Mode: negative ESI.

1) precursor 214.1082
'66.034': 19 C4H4N- / '116.071': 4 C5H10NO2- / '122.086': 4 / '130.087': 42 C6H12NO2- / '142.122': 11 C8H16NO- / '170.118': 100 C9H16NO2- / '177.902': 11 / '214.108': 8 C10H16NO4- precursor
Interpretation: C10H16NO4-; most likely C10H17NO4 as [M-H]-. No structure assigned. tR 0.5 min. Collision energy 57.
Possible structures for C10H17NO4 [M-H]- (probability): 4-methyl-2-(2-oxobutanoylamino)pentanoic acid, CCC(=O)C(=O)NC(CC(C)C)C(=O)O: 24%; Dihydrokainic acid, CC(C)C1CNC(C(=O)O)C1CC(=O)O: 4%; 4-methyl-2-(4-oxobutanoylamino)pentanoic acid, CC(C)CC(NC(=O)CCC=O)C(=O)O: 4%; CCC(=O)C(=O)NC(C(=O)O)C(C)CC (in silico): 3%; not listed: 65%

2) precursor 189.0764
'73.029': 5 C3H5O2- / '79.956': 8 / '87.008': 7 C3H3O3- / '99.081': 70 C6H11O- / '107.049': 13 C7H7O- / '108.021': 6 / '109.029': 72 C6H5O2- / '115.039': 100 C5H7O3- / '127.076': 24 C7H11O2- / '189.076': 92 C8H13O5- precursor
Interpretation: Ion formula C8H13O5-; adduct and structure open. tR 0.4 min. Collision energy 57.

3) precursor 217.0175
'71.896': 3 / '79.956': 24 / '80.964': 3 / '122.037': 15 / '137.060': 100 C8H9O2- / '217.017': 71 C8H9O5S- precursor
Interpretation: C8H9O5S-; most likely C8H10O5S as [M-H]-. No structure assigned. Likely class: Organic sulfuric acids and derivatives. tR 0.4 min. Collision energy 57.
Possible structures for C8H10O5S [M-H]- (probability): 2-methoxy-4-methylphenol sulfate, COc1cc(C)ccc1OS(=O)(=O)O: 39%; not listed: 61%

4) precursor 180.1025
'57.975': 14 / '66.034': 11 C4H4N- / '94.029': 11 C5H4NO- / '96.044': 22 C5H6NO- / '109.016': 9 / '136.040': 13 C7H6NO2- / '136.076': 12 C8H10NO- / '137.048': 19 / '138.055': 100 C7H8NO2- / '180.103': 54 C10H14NO2- precursor
Interpretation: C10H14NO2-; most likely C10H15NO2 as [M-H]-. No structure assigned. tR 0.4 min. Collision energy 57.

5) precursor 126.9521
'63.961': 5 / '79.956': 100 / '80.964': 56 HO3S- / '126.952': 33 CH3O3S2- precursor
Interpretation: CH3O3S2-; most likely CH4O3S2 as [M-H]-. No structure assigned. tR 0.4 min. Collision energy 57.
Possible structures for CH4O3S2 [M-H]- (probability): sulfanylmethanesulfonic acid, O=S(=O)(O)CS: 38%; sulfosulfanylmethane, CSS(=O)(=O)O: 37%; not listed: 25%

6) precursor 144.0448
'65.997': 1 C3NO- / '116.050': 3 C8H6N- / '126.034': 2 / '142.029': 1 / '144.045': 100 C9H6NO- precursor
Interpretation: C9H6NO-; most likely C9H7NO as [M-H]-. No structure assigned. Likely class: Indoles and derivatives. tR 0.4 min. Collision energy 57.

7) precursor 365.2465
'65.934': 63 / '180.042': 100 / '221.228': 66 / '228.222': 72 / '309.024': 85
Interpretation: Not annotated. tR 0.4 min. Collision energy 57.

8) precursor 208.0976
'61.987': 7 / '66.034': 100 C4H4N- / '80.050': 10 C5H6N- / '94.029': 13 C5H4NO- / '107.037': 7 / '108.045': 11 C6H6NO- / '122.060': 16 C7H8NO- / '164.072': 6 C9H10NO2- / '164.107': 22 C10H14NO- / '208.098': 20 C11H14NO3- precursor
Interpretation: C11H14NO3-; most likely C11H15NO3 as [M-H]-. No structure assigned. tR 0.5 min. Collision energy 57.

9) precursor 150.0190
'94.029': 8 C5H4NO- / '95.013': 8 C5H3O2- / '107.037': 6 / '108.045': 21 / '109.016': 3 / '122.032': 9 / '123.008': 90 / '150.019': 100 C7H4NO3- precursor
Interpretation: Tentative composition C7H4NO3-. tR 0.4 min. Collision energy 57.
Possible structures for C7H5NO3 [M-H]- (probability): N-(3,6-dioxocyclohexa-1,4-dien-1-yl)formamide, O=CNC1=CC(=O)C=CC1=O: 7%; 1,3-benzoxazole-4,7-diol, Oc1ccc(O)c2ocnc12: 6%; O=CNC1=CC(=O)C(=O)C=C1 (in silico): 5%; 1,3-benzoxazole-6,7-diol, Oc1ccc2ncoc2c1O: 3%; not listed: 79%

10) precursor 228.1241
'80.050': 3 / '130.086': 6 C6H12NO2- / '156.139': 7 C9H18NO- / '184.134': 100 C10H18NO2- / '228.124': 9 C11H18NO4- precursor
Interpretation: C11H18NO4-; most likely C11H19NO4 as [M-H]-. No structure assigned. Likely class: Carboxylic acids and derivatives. tR 0.5 min. Collision energy 57.

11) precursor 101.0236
'57.033': 38 C3H5O- / '84.950': 29 / '101.023': 100 C4H5O3- precursor
Interpretation: Ion formula C4H5O3-; adduct and structure open. tR 0.5 min. Collision energy 57.

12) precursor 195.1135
'79.956': 15 / '95.024': 4 C4H3N2O- / '108.032': 20 / '130.992': 4 / '137.035': 74 C6H5N2O2- / '151.087': 71 C8H11N2O- / '170.032': 5 / '195.113': 100 C10H15N2O2- precursor
Interpretation: C10H15N2O2-; most likely C10H16N2O2 as [M-H]-. No structure assigned. tR 0.4 min. Collision energy 57.
Possible structures for C10H16N2O2 [M-H]- (probability): CC(C)Cc1ncc(C(C)O)[nH]c1=O (in silico): 13%; CCC(C)c1ncc(C(C)O)[nH]c1=O (in silico): 5%; CC(C)Cc1cnc(C(C)O)c(=O)[nH]1 (in silico): 4%; not listed: 78%

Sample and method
Acquired on: Thermo Q Exactive HF hybrid Orbitrap
Dose: 20 µM
Treatment: Zolmitriptan
Run type: medium control
Medium: Brain Heart Infusion
Material: bacterial growth medium
Run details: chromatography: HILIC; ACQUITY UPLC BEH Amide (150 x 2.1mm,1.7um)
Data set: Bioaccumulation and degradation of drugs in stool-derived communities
